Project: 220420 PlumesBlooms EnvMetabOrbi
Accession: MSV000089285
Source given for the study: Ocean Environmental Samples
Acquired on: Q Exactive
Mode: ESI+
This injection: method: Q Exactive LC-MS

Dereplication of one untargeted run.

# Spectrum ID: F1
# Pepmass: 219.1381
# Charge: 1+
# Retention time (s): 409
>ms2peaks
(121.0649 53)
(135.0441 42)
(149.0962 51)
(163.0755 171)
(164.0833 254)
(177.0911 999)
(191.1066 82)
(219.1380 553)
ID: Ion formula C14H19O2+; adduct and structure open. (p = 0.99).
Peak formulas, by exact mass: 219.1380 C14H19O2+ (precursor); 191.1066 C12H15O2+ (C2H4 lost); 177.0911 C11H13O2+ (C3H6 lost); 164.0833 C10H12O2+•; 163.0755 C10H11O2+ (C4H8 lost); 149.0962 C10H13O+ (C4H6O lost); 135.0441 C8H7O2+ (C6H12 lost); 121.0649 C8H9O+ (C6H10O lost)

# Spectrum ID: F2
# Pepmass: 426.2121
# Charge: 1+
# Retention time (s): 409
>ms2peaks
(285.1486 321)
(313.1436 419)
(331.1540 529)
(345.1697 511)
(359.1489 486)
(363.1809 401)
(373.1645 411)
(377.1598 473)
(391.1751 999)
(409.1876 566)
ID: Likely formula C21H28O8 ([M+NH4]+, ion C21H32NO8+). (p = 0.98).
Peak formulas, by exact mass: 391.1751 C21H27O7+ (H2O + NH3 lost); 377.1598 C20H25O7+ (CH7NO lost); 373.1645 C21H25O6+ (2 H2O + NH3 lost); 363.1809 C20H27O6+ (CH5NO2 lost); 359.1489 C20H23O6+ (CH9NO2 lost); 345.1697 C20H25O5+ (CH7NO3 lost); 331.1540 C19H23O5+ (C2H9NO3 lost); 313.1436 C19H21O4+ (C2H11NO4 lost); 285.1486 C18H21O3+ (C3H11NO5 lost)

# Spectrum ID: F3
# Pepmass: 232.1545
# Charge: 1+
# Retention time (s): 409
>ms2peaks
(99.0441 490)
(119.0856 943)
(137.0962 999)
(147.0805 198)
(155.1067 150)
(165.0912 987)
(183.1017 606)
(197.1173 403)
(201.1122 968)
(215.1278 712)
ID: Ion formula C11H22NO4+; adduct and structure open. (p = 1.00).
Peak formulas, by exact mass: 215.1278 C11H19O4+ (NH3 lost); 201.1122 C10H17O4+ (CH5N lost); 197.1173 C11H17O3+ (H2O + NH3 lost); 183.1017 C10H15O3+ (CH7NO lost); 165.0912 C10H13O2+ (CH9NO2 lost); 155.1067 C9H15O2+ (C2H7NO2 lost); 147.0805 C10H11O+ (CH11NO3 lost); 137.0962 C9H13O+ (C2H9NO3 lost); 119.0856 C9H11+ (C2H11NO4 lost); 99.0441 C5H7O2+ (C6H15NO2 lost)

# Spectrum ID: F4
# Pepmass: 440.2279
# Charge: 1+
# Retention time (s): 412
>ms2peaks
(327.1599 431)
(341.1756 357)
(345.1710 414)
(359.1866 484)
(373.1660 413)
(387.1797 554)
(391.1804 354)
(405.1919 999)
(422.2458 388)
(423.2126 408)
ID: Likely formula C22H30O8 ([M+NH4]+, ion C22H34NO8+). (p = 0.96).
Peak formulas, by exact mass: 405.1919 C22H29O7+ (H2O + NH3 lost); 387.1797 C22H27O6+ (2 H2O + NH3 lost); 373.1660 C21H25O6+ (CH9NO2 lost); 359.1866 C21H27O5+ (CH7NO3 lost); 345.1710 C20H25O5+ (C2H9NO3 lost); 341.1756 C21H25O4+ (CH9NO4 lost); 327.1599 C20H23O4+ (C2H11NO4 lost)

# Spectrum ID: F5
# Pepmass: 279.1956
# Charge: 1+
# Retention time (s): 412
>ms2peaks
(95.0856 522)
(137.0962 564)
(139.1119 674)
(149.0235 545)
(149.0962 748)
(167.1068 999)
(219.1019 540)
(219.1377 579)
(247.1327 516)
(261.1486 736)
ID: Ion formula C17H27O3+; adduct and structure open. (p = 0.99).
Peak formulas, by exact mass: 219.1377 C14H19O2+ (C3H8O lost); 167.1068 C10H15O2+ (C7H12O lost); 149.0962 C10H13O+ (C7H14O2 lost); 139.1119 C9H15O+ (C8H12O2 lost); 137.0962 C9H13O+ (C8H14O2 lost); 95.0856 C7H11+ (C10H16O3 lost)

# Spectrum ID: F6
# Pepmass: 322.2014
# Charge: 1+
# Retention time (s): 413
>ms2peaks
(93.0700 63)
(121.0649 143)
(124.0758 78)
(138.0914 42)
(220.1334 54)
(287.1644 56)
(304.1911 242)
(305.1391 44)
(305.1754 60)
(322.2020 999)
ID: Ion formula C18H28NO4+; adduct and structure open. (p = 1.00).
Peak formulas, by exact mass: 322.2020 C18H28NO4+ (precursor); 305.1754 C18H25O4+ (NH3 lost); 304.1911 C18H26NO3+ (H2O lost); 287.1644 C18H23O3+ (H2O + NH3 lost); 220.1334 C13H18NO2+ (C5H10O2 lost); 138.0914 C8H12NO+ (C10H16O3 lost); 124.0758 C7H10NO+ (C11H18O3 lost); 121.0649 C8H9O+; 93.0700 C7H9+

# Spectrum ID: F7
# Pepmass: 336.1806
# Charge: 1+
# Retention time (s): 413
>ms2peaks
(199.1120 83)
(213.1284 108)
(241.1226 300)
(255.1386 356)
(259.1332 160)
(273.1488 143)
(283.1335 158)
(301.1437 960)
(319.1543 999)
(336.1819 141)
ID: Likely formula C18H22O5 ([M+NH4]+, ion C18H26NO5+). (p = 0.99).
Peak formulas, by exact mass: 336.1819 C18H26NO5+ (precursor); 319.1543 C18H23O5+ (NH3 lost); 301.1437 C18H21O4+ (H2O + NH3 lost); 283.1335 C18H19O3+ (2 H2O + NH3 lost); 273.1488 C17H21O3+ (CH5NO2 lost); 259.1332 C16H19O3+ (C2H7NO2 lost); 255.1386 C17H19O2+ (CH7NO3 lost); 241.1226 C16H17O2+ (C2H9NO3 lost); 213.1284 C15H17O+ (C3H9NO4 lost); 199.1120 C14H15O+ (C4H11NO4 lost)

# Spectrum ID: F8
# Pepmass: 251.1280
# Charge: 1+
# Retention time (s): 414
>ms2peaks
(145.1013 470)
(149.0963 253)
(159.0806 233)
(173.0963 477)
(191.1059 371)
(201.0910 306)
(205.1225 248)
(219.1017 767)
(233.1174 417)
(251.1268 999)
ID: Likely formula C14H18O4 ([M+H]+, ion C14H19O4+). (p = 0.83).
Peak formulas, by exact mass: 251.1268 C14H19O4+ (precursor); 233.1174 C14H17O3+ (H2O lost); 219.1017 C13H15O3+ (CH4O lost); 205.1225 C13H17O2+ (CH2O2 lost); 201.0910 C13H13O2+ (CH6O2 lost); 191.1059 C12H15O2+ (C2H4O2 lost); 173.0963 C12H13O+ (C2H6O3 lost); 159.0806 C11H11O+ (C3H8O3 lost); 149.0963 C10H13O+ (C4H6O3 lost); 145.1013 C11H13+ (C3H6O4 lost)

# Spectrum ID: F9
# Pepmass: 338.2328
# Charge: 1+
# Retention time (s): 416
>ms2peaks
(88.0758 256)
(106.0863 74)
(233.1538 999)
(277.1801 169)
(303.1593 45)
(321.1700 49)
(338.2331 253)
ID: Likely formula C19H31NO4 ([M+H]+, ion C19H32NO4+). Likely class: Benzene and substituted derivatives. (p = 0.98).
Structure candidates for C19H31NO4 [M+H]+, most likely first: 3,5-ditert-butyl-4-hydroxy-N,N-bis(2-hydroxyethyl)benzamide, CC(C)(C)c1cc(C(=O)N(CCO)CCO)cc(C(C)(C)C)c1O (0.11); CC(C)(C)c1cc(C(=O)OCCNCCO)cc(C(C)(C)C)c1O (in silico) (0.03); something else (0.86)
Peak formulas, by exact mass: 338.2331 C19H32NO4+ (precursor); 277.1801 C17H25O3+ (C2H7NO lost); 233.1538 C15H21O2+ (C4H11NO2 lost); 106.0863 C4H12NO2+; 88.0758 C4H10NO+

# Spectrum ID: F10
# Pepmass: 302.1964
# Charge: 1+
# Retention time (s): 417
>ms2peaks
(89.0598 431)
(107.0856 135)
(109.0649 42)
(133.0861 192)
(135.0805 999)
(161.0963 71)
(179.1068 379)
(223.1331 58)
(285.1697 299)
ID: Likely formula C15H24O5 ([M+NH4]+, ion C15H28NO5+). (p = 0.99).
Structure candidates for C15H24O5 [M+NH4]+, most likely first: 2-[2-[2-[2-(3-methylphenoxy)ethoxy]ethoxy]ethoxy]ethanol, Cc1cccc(OCCOCCOCCOCCO)c1 (0.13); 2-[2-[2-[2-(4-methylphenoxy)ethoxy]ethoxy]ethoxy]ethanol, Cc1ccc(OCCOCCOCCOCCO)cc1 (0.11); CC1=CC2OCCOCCOCCOCCOC2C=C1 (0.10); something else (0.66)
Peak formulas, by exact mass: 285.1697 C15H25O5+ (NH3 lost); 223.1331 C13H19O3+ (C2H9NO2 lost); 161.0963 C11H13O+ (C4H15NO4 lost); 135.0805 C9H11O+ (C6H17NO4 lost); 133.0861 C6H13O3+ (C9H15NO2 lost); 109.0649 C7H9O+ (C8H19NO4 lost); 107.0856 C8H11+ (C7H17NO5 lost); 89.0598 C4H9O2+

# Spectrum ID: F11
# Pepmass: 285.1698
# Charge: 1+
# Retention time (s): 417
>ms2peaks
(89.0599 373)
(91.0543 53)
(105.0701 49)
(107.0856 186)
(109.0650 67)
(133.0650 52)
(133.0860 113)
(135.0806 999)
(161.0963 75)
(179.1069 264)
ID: Likely formula C15H24O5 ([M+H]+, ion C15H25O5+). (p = 0.90).
Structure candidates for C15H24O5 [M+H]+, most likely first: 2-[2-[2-[2-(4-methylphenoxy)ethoxy]ethoxy]ethoxy]ethanol, Cc1ccc(OCCOCCOCCOCCO)cc1 (0.07); 2-[2-[2-[2-(3-methylphenoxy)ethoxy]ethoxy]ethoxy]ethanol, Cc1cccc(OCCOCCOCCOCCO)c1 (0.03); something else (0.90)
Peak formulas, by exact mass: 179.1069 C11H15O2+ (C4H10O3 lost); 135.0806 C9H11O+ (C6H14O4 lost); 133.0860 C6H13O3+ (C9H12O2 lost); 133.0650 C9H9O+ (C6H16O4 lost); 109.0650 C7H9O+ (C8H16O4 lost); 107.0856 C8H11+ (C7H14O5 lost); 105.0701 C8H9+ (C7H16O5 lost); 91.0543 C7H7+ (C8H18O5 lost); 89.0599 C4H9O2+ (C11H16O3 lost)

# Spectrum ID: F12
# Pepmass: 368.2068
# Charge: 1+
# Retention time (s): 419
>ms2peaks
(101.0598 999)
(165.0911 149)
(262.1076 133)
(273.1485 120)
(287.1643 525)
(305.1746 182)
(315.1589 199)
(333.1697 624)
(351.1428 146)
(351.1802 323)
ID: Likely formula C19H26O6 ([M+NH4]+, ion C19H30NO6+). (p = 0.96).
Peak formulas, by exact mass: 351.1802 C19H27O6+ (NH3 lost); 333.1697 C19H25O5+ (H2O + NH3 lost); 315.1589 C19H23O4+ (2 H2O + NH3 lost); 305.1746 C18H25O4+ (CH5NO2 lost); 287.1643 C18H23O3+ (CH7NO3 lost); 273.1485 C17H21O3+ (C2H9NO3 lost); 165.0911 C10H13O2+; 101.0598 C5H9O2+

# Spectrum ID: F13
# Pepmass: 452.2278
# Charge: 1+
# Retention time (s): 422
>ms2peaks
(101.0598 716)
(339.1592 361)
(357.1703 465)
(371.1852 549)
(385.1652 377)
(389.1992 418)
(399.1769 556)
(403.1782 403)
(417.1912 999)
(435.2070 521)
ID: Likely formula C23H30O8 ([M+NH4]+, ion C23H34NO8+). (p = 0.93).
Peak formulas, by exact mass: 417.1912 C23H29O7+ (H2O + NH3 lost); 385.1652 C22H25O6+ (CH9NO2 lost); 371.1852 C22H27O5+ (CH7NO3 lost); 357.1703 C21H25O5+ (C2H9NO3 lost); 339.1592 C21H23O4+ (C2H11NO4 lost); 101.0598 C5H9O2+

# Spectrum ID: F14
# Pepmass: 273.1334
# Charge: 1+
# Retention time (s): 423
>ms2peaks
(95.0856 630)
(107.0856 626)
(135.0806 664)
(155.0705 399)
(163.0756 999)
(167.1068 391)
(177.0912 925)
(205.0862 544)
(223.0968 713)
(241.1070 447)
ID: Likely formula C13H20O6 ([M+H]+, ion C13H21O6+). (p = 0.98).
Peak formulas, by exact mass: 241.1070 C12H17O5+ (CH4O lost); 223.0968 C12H15O4+ (CH6O2 lost); 205.0862 C12H13O3+ (CH8O3 lost); 177.0912 C11H13O2+ (C2H8O4 lost); 167.1068 C10H15O2+ (C3H6O4 lost); 163.0756 C10H11O2+ (C3H10O4 lost); 155.0705 C8H11O3+ (C5H10O3 lost); 135.0806 C9H11O+ (C4H10O5 lost); 107.0856 C8H11+ (C5H10O6 lost); 95.0856 C7H11+ (C6H10O6 lost)

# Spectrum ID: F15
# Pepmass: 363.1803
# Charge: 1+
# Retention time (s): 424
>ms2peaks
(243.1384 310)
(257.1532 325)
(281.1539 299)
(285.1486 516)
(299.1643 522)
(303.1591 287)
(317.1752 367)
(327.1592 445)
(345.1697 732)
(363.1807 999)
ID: Ion formula C20H27O6+; adduct and structure open. (p = 1.00).
Peak formulas, by exact mass: 363.1807 C20H27O6+ (precursor); 345.1697 C20H25O5+ (H2O lost); 327.1592 C20H23O4+ (2 H2O lost); 317.1752 C19H25O4+ (CH2O2 lost); 303.1591 C18H23O4+ (C2H4O2 lost); 299.1643 C19H23O3+ (CH2O2 + H2O lost); 285.1486 C18H21O3+ (C2H6O3 lost); 281.1539 C19H21O2+ (CH6O4 lost); 257.1532 C17H21O2+ (C3H6O4 lost); 243.1384 C16H19O2+ (C4H8O4 lost)

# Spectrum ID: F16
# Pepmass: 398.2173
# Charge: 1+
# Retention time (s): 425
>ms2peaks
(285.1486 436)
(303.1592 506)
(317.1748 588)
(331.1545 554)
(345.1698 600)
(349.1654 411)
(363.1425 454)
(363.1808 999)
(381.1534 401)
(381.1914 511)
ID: Likely formula C20H28O7 ([M+NH4]+, ion C20H32NO7+). (p = 0.97).
Peak formulas, by exact mass: 381.1914 C20H29O7+ (NH3 lost); 363.1808 C20H27O6+ (H2O + NH3 lost); 349.1654 C19H25O6+ (CH7NO lost); 345.1698 C20H25O5+ (2 H2O + NH3 lost); 331.1545 C19H23O5+ (CH9NO2 lost); 317.1748 C19H25O4+ (CH7NO3 lost); 303.1592 C18H23O4+ (C2H9NO3 lost); 285.1486 C18H21O3+ (C2H11NO4 lost)

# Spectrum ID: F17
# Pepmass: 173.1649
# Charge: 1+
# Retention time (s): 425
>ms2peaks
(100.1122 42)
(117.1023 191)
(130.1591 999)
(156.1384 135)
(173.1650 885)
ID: Likely formula C9H20N2O ([M+H]+, ion C9H21N2O+). Likely class: Organic carbonic acids and derivatives. (p = 0.99).
Structure candidates for C9H20N2O [M+H]+, most likely first: 1,1-dibutylurea, CCCCN(CCCC)C(N)=O (0.46); something else (0.54)
Peak formulas, by exact mass: 173.1650 C9H21N2O+ (precursor); 156.1384 C9H18NO+ (NH3 lost); 130.1591 C8H20N+ (HNCO lost); 117.1023 C5H13N2O+ (C4H8 lost); 100.1122 C6H14N+ (C3H7NO lost)

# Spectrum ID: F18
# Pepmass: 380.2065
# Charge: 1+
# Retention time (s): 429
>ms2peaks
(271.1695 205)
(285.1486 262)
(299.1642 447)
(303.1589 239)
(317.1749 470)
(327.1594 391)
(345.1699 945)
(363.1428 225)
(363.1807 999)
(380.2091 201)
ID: Likely formula C20H26O6 ([M+NH4]+, ion C20H30NO6+). (p = 0.98).
Peak formulas, by exact mass: 380.2091 C20H30NO6+ (precursor); 363.1807 C20H27O6+ (NH3 lost); 345.1699 C20H25O5+ (H2O + NH3 lost); 327.1594 C20H23O4+ (2 H2O + NH3 lost); 317.1749 C19H25O4+ (CH5NO2 lost); 303.1589 C18H23O4+ (C2H7NO2 lost); 299.1642 C19H23O3+ (CH7NO3 lost); 285.1486 C18H21O3+ (C2H9NO3 lost); 271.1695 C18H23O2+ (C2H7NO4 lost)

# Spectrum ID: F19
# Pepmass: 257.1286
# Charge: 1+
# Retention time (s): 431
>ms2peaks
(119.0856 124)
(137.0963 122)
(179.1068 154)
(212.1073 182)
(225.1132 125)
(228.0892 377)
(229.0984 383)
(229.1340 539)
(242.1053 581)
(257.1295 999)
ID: Ion formula C15H17N2O2+; adduct and structure open. (p = 1.00).
Peak formulas, by exact mass: 257.1295 C15H17N2O2+ (precursor); 242.1053 C14H14N2O2+•; 229.1340 C14H17N2O+ (CO lost); 229.0984 C13H13N2O2+ (C2H4 lost); 228.0892 C13H12N2O2+•; 212.1073 C14H14NO+ (CH3NO lost); 179.1068 C11H15O2+ (C4H2N2 lost); 137.0963 C9H13O+ (C6H4N2O lost); 119.0856 C9H11+ (C6H6N2O2 lost)

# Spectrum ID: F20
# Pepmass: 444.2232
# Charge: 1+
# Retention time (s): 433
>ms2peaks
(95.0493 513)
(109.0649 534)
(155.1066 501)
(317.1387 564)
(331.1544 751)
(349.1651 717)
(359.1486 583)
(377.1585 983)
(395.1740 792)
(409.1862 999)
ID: Likely formula C21H30O9 ([M+NH4]+, ion C21H34NO9+). (p = 0.96).
Peak formulas, by exact mass: 409.1862 C21H29O8+ (H2O + NH3 lost); 359.1486 C20H23O6+ (CH11NO3 lost); 349.1651 C19H25O6+ (C2H9NO3 lost); 331.1544 C19H23O5+ (C2H11NO4 lost); 317.1387 C18H21O5+ (C3H13NO4 lost); 155.1066 C9H15O2+; 109.0649 C7H9O+; 95.0493 C6H7O+
